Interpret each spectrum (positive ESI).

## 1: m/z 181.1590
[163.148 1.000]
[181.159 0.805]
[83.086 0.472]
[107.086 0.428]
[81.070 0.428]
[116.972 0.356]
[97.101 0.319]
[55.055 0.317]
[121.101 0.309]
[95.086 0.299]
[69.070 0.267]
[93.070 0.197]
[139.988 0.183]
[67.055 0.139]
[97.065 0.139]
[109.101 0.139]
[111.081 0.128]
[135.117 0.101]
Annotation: Peaks explained: 163.148 C12H19+, 83.086 C6H11+. Ion formula C12H21O+; adduct and structure open. (p = 1.00). RT 555 s.

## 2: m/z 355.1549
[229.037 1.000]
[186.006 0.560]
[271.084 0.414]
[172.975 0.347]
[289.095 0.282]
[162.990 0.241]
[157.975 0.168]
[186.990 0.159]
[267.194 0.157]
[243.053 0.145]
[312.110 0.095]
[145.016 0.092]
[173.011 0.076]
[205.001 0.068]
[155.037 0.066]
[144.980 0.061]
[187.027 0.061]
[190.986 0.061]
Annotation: Unknown. RT 557 s.

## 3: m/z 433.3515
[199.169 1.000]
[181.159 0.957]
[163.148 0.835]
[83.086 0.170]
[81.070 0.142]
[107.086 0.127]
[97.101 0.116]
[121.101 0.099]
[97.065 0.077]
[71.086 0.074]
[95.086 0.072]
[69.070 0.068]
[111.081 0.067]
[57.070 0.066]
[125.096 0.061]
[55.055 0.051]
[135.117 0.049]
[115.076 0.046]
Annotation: Assigned ions: 199.169 C12H23O2+, 181.159 C12H21O+, 163.148 C12H19+. Ion formula C24H49O6+; adduct and structure open. (p = 0.97). RT 558 s.

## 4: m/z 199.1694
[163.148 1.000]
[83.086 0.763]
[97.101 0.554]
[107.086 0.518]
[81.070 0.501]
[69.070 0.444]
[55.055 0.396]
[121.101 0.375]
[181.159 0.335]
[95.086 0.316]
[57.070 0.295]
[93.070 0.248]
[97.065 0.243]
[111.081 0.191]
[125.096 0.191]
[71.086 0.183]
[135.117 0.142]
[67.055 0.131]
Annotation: Assigned ions: 163.148 C12H19+, 97.101 C7H13+, 83.086 C6H11+. Ion formula C12H23O2+; adduct and structure open. (p = 1.00). RT 559 s.

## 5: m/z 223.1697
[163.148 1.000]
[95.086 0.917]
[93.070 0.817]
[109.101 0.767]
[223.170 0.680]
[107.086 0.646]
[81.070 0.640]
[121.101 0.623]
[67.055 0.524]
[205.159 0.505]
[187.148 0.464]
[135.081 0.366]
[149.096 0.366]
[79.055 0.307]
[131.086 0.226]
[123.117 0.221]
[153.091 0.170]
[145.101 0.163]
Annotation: Main product ions: 163.148 C12H19+, 95.086 C7H11+, 93.070 C7H9+. Ion formula C14H23O2+; adduct and structure open. (p = 1.00). RT 560 s.

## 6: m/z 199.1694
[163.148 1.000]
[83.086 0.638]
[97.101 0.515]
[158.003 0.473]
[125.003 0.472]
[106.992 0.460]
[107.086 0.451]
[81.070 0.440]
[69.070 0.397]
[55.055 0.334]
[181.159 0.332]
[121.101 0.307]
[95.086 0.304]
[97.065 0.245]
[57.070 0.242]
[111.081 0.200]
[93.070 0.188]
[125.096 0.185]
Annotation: Peaks explained: 163.148 C12H19+, 107.086 C8H11+, 97.101 C7H13+, 83.086 C6H11+, 81.070 C6H9+, 69.070 C5H9+. Ion formula C12H23O2+; adduct and structure open. (p = 1.00). RT 564 s.
Candidates, with the chance of each: 5-Dodecanolide, CCCCCCCC1CCCC(=O)O1 as [M+H]+ (0.09); 3-hydroxylauric acid, CCCCCCCCCC(O)CC(=O)O as [M+H-H2O]+ (0.06); 12-Hydroxy lauric acid, O=C(O)CCCCCCCCCCCO as [M+H-H2O]+ (0.04); not listed (0.81)

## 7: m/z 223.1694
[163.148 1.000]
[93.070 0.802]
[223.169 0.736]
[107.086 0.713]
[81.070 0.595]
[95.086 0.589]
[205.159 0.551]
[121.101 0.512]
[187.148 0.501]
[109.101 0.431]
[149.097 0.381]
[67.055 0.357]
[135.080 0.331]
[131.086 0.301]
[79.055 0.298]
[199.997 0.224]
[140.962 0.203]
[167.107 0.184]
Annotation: Main product ions: 163.148 C12H19+, 107.086 C8H11+, 93.070 C7H9+, 81.070 C6H9+. Ion formula C14H23O2+; adduct and structure open. (p = 1.00). RT 565 s.

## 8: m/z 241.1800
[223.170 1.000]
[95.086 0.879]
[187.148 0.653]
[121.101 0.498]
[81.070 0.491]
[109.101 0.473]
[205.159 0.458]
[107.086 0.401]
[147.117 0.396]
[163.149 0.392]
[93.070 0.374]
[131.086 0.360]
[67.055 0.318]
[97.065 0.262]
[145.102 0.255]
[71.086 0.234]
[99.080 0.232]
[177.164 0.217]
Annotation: Peaks explained: 223.170 C14H23O2+, 95.086 C7H11+. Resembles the [M+H-H2O]+ spectrum of FA 18:1;O2 (m/z 297.2424); the precursor differs by -C4H8. That gives C14H25O3+. Treat the relationship as a lead only. RT 569 s.

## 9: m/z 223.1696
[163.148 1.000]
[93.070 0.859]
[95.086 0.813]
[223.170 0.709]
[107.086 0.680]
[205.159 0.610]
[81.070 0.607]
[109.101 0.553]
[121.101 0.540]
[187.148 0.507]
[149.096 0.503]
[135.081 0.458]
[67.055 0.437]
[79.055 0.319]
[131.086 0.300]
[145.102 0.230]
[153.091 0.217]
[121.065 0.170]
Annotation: Fragments: 163.148 C12H19+, 95.086 C7H11+, 93.070 C7H9+. Ion formula C14H23O2+; adduct and structure open. (p = 1.00). RT 570 s.

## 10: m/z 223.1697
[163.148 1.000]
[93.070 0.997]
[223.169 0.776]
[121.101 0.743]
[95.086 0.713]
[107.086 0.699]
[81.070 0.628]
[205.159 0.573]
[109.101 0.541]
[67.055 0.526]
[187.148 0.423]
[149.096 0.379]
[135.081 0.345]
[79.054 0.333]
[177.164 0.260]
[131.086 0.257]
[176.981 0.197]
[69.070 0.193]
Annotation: Fragments: 163.148 C12H19+, 121.101 C9H13+, 93.070 C7H9+. Ion formula C14H23O2+; adduct and structure open. (p = 1.00). RT 575 s.

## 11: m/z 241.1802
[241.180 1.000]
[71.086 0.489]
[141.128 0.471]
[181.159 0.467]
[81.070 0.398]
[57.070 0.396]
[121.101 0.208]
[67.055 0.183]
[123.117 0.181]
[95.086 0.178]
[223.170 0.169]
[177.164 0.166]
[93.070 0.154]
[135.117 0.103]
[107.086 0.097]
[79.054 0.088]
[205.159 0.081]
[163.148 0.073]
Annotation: Peaks explained: 141.128 C9H17O+, 71.086 C5H11+. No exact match. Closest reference: 8-hydroxy-8-(3-octyloxiran-2-yl)octanoic acid, CCCCCCCCC1OC1C(O)CCCCCCC(=O)O ([M+H-H2O]+ 297.2424), shifted by -56.0626 (-C4H8). Ion formula C14H25O3+. The scaffold is a hypothesis. RT 579 s.

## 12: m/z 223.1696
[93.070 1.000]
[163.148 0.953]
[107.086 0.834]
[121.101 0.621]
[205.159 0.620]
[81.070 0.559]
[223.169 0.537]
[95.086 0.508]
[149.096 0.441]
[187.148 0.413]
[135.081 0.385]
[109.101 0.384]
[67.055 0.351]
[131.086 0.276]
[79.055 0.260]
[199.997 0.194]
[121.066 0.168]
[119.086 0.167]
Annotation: Peaks explained: 163.148 C12H19+, 93.070 C7H9+. Ion formula C14H23O2+; adduct and structure open. (p = 1.00) Possibly an in-source product of scan 11. RT 582 s.

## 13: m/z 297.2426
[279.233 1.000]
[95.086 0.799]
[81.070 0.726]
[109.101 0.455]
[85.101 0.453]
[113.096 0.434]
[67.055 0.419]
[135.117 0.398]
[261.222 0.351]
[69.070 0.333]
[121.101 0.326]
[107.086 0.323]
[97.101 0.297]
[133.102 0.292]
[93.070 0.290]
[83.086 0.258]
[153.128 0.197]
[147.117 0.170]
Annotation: Fragments: 279.233 C18H31O2+, 113.096 C7H13O+, 109.101 C8H13+, 95.086 C7H11+, 85.101 C6H13+, 81.070 C6H9+. Ion formula C18H33O3+; adduct and structure open. (p = 1.00). RT 583 s.

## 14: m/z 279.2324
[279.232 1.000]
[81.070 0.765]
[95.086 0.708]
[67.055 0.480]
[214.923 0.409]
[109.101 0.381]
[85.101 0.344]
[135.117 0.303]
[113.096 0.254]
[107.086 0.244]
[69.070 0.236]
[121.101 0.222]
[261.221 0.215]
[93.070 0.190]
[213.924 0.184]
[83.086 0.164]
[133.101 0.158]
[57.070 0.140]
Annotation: Fragment formulas: 109.101 C8H13+, 95.086 C7H11+, 81.070 C6H9+, 67.055 C5H7+. Ion formula C18H31O2+; adduct and structure open. Likely class: Fatty Acyls. (p = 1.00). RT 583 s.

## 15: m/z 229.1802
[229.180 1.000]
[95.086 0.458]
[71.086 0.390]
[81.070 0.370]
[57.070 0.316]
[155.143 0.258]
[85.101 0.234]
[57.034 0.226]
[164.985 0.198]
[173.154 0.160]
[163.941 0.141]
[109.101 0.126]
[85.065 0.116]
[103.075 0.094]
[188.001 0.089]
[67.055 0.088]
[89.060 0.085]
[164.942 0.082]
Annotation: Fragment formulas: 95.086 C7H11+, 71.086 C5H11+. Ion formula C13H25O3+; adduct and structure open. Likely class: Glycerolipids. (p = 1.00). RT 586 s.

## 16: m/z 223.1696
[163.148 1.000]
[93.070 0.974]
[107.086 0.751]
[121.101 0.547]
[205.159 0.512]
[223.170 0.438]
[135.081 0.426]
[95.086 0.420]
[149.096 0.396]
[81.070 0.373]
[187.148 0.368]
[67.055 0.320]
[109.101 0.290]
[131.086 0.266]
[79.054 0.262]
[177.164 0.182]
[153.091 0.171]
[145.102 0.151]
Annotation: Assigned ions: 163.148 C12H19+, 107.086 C8H11+, 93.070 C7H9+. Ion formula C14H23O2+; adduct and structure open. (p = 1.00). RT 587 s.

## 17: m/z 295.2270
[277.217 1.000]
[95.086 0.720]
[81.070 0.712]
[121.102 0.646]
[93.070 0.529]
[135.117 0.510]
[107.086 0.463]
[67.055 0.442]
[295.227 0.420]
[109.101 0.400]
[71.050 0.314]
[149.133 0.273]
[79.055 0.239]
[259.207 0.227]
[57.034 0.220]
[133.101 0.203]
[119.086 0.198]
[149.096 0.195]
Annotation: Fragments: 277.217 C18H29O2+, 135.117 C10H15+, 121.102 C9H13+, 95.086 C7H11+, 93.070 C7H9+, 81.070 C6H9+. Ion formula C18H31O3+; adduct and structure open. (p = 1.00). RT 590 s.

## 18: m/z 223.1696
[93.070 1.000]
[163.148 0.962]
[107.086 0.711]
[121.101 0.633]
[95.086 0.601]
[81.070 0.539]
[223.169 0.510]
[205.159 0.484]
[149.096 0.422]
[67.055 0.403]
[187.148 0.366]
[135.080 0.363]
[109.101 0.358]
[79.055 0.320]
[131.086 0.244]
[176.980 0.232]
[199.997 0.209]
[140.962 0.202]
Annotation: Assigned ions: 163.148 C12H19+, 107.086 C8H11+, 93.070 C7H9+. Ion formula C14H23O2+; adduct and structure open. (p = 1.00). RT 592 s.

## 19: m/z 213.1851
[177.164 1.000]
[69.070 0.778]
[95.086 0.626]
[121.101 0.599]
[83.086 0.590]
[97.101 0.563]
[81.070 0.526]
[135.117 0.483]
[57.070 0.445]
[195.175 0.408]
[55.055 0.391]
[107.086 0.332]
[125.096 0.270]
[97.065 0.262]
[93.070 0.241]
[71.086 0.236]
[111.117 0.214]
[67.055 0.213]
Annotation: Assigned ions: 177.164 C13H21+, 69.070 C5H9+. Ion formula C13H25O2+; adduct and structure open. (p = 1.00). RT 593 s.
Candidates, with the chance of each: 13-Hydroxytridecanoic acid, O=C(O)CCCCCCCCCCCCO as [M+H-H2O]+ (0.04); delta-Tridecalactone, CCCCCCCCC1CCCC(=O)O1 as [M+H]+ (0.04); 8-hydroxytridecanoic acid, CCCCCC(O)CCCCCCC(=O)O as [M+H-H2O]+ (0.03); not listed (0.89)

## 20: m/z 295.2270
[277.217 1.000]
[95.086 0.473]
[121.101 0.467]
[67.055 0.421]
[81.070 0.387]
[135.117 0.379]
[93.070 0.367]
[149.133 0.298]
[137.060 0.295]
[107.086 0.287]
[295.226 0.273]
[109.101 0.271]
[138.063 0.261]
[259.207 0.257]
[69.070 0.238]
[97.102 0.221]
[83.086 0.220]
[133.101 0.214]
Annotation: Assigned ions: 277.217 C18H29O2+, 135.117 C10H15+, 121.101 C9H13+, 95.086 C7H11+, 81.070 C6H9+, 67.055 C5H7+. Ion formula C18H31O3+; adduct and structure open. (p = 1.00). RT 595 s.

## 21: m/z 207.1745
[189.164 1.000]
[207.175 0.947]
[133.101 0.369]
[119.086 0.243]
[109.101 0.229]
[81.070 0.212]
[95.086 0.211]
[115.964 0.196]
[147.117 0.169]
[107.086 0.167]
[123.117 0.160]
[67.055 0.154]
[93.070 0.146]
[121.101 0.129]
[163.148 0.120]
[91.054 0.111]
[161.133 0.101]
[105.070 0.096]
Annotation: Fragments: 189.164 C14H21+, 133.101 C10H13+, 119.086 C9H11+, 109.101 C8H13+, 95.086 C7H11+, 81.070 C6H9+. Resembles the [M+H]+ spectrum of b-Caryophyllene oxide (C=C1CCC2OC2(C)CCC2C1CC2(C)C, m/z 221.1900); the precursor differs by -CH2. So [M+H]+ of C14H22O. Probably one CH2 fewer (demethylated form or lower homolog); the site is not known. The scaffold is a hypothesis. RT 599 s.

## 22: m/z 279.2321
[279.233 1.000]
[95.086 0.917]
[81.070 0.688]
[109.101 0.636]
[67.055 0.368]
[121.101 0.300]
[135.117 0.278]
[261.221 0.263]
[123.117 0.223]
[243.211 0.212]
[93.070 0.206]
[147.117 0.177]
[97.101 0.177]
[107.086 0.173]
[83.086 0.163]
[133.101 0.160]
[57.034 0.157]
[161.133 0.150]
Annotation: Ion formula C18H31O2+; adduct and structure open. Likely class: Fatty Acyls. (p = 1.00). RT 600 s.

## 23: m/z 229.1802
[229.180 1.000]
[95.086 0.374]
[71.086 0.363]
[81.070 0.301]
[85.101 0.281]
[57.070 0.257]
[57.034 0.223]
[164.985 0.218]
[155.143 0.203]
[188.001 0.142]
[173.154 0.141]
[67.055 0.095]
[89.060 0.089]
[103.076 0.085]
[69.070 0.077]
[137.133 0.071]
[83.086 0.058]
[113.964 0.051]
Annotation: Ion formula C13H25O3+; adduct and structure open. Likely class: Glycerolipids. (p = 1.00). RT 601 s.

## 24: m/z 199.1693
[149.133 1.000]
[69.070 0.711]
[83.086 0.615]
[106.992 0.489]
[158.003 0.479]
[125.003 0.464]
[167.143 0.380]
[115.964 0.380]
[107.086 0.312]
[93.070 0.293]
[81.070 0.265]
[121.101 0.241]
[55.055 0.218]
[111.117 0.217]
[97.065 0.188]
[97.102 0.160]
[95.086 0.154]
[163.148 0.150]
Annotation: Peaks explained: 167.143 C11H19O+, 149.133 C11H17+, 83.086 C6H11+, 69.070 C5H9+. Ion formula C12H23O2+; adduct and structure open. (p = 1.00). RT 602 s.

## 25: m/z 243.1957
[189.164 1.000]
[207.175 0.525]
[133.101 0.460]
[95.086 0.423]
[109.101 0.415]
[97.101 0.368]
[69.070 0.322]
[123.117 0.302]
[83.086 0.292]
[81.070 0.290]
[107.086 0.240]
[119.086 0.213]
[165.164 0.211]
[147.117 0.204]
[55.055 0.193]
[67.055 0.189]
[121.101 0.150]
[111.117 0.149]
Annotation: Peaks explained: 207.175 C14H23O+, 189.164 C14H21+, 133.101 C10H13+, 95.086 C7H11+. Level 3: related to the [M+H]+ ion of 16-hydroxypalmitic acid, O=C(O)CCCCCCCCCCCCCCCO, with -C2H6 (-30.0470 Da). Ion C14H27O3+, neutral C14H26O3. Treat the relationship as a lead only. RT 605 s.

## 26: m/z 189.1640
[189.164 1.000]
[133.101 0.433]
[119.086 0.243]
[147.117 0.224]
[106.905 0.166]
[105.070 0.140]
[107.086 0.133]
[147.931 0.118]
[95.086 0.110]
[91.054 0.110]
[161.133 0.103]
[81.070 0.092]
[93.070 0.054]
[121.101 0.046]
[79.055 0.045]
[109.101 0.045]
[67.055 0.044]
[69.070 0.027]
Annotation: Main product ions: 133.101 C10H13+, 119.086 C9H11+. Ion formula C14H21+; adduct and structure open. (p = 1.00). RT 605 s.

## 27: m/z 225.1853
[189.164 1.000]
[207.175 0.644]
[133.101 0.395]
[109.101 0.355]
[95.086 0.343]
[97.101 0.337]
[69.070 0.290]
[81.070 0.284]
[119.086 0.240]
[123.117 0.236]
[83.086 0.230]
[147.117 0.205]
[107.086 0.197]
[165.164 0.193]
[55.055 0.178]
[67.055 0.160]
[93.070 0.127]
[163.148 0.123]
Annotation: Fragment formulas: 207.175 C14H23O+, 189.164 C14H21+, 109.101 C8H13+, 95.086 C7H11+. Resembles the [M+H-H2O]+ spectrum of 12-Hydroxy lauric acid (O=C(O)CCCCCCCCCCCO, m/z 199.1693); the precursor differs by +C2H2. Ion formula C14H25O2+. Probably C2H2 more (two carbons and a double bond); the site is not known. The link is tentative. RT 609 s.

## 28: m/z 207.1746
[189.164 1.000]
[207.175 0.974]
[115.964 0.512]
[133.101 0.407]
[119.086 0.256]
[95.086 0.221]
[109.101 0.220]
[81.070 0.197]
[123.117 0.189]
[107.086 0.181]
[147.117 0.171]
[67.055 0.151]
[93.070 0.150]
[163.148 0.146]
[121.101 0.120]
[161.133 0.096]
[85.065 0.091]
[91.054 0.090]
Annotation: Fragments: 189.164 C14H21+, 133.101 C10H13+, 119.086 C9H11+, 109.101 C8H13+, 95.086 C7H11+, 81.070 C6H9+. Ion formula C14H23O+; adduct and structure open. (p = 1.00). RT 610 s.

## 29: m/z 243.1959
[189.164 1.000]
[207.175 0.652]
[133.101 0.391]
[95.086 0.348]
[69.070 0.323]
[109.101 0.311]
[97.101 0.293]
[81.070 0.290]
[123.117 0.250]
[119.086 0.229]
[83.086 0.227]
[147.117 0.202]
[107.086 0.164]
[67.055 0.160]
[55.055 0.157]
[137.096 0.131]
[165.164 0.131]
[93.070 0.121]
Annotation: Peaks explained: 207.175 C14H23O+, 189.164 C14H21+, 133.101 C10H13+. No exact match. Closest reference: 16-hydroxypalmitic acid, O=C(O)CCCCCCCCCCCCCCCO ([M+H]+ 273.2424), shifted by -30.0470 (-C2H6). So [M+H]+ of C14H26O3. Treat the relationship as a lead only. RT 610 s.

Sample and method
MS platform: Q Exactive
Study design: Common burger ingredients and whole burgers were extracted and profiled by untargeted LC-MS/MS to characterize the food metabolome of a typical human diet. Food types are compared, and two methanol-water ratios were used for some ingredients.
Sample: extract: methanol-water 1:1; method: reverse phase C18, positive ESI, Q Exactive; material: Cheese
Data set: Burger ingredients common human diet
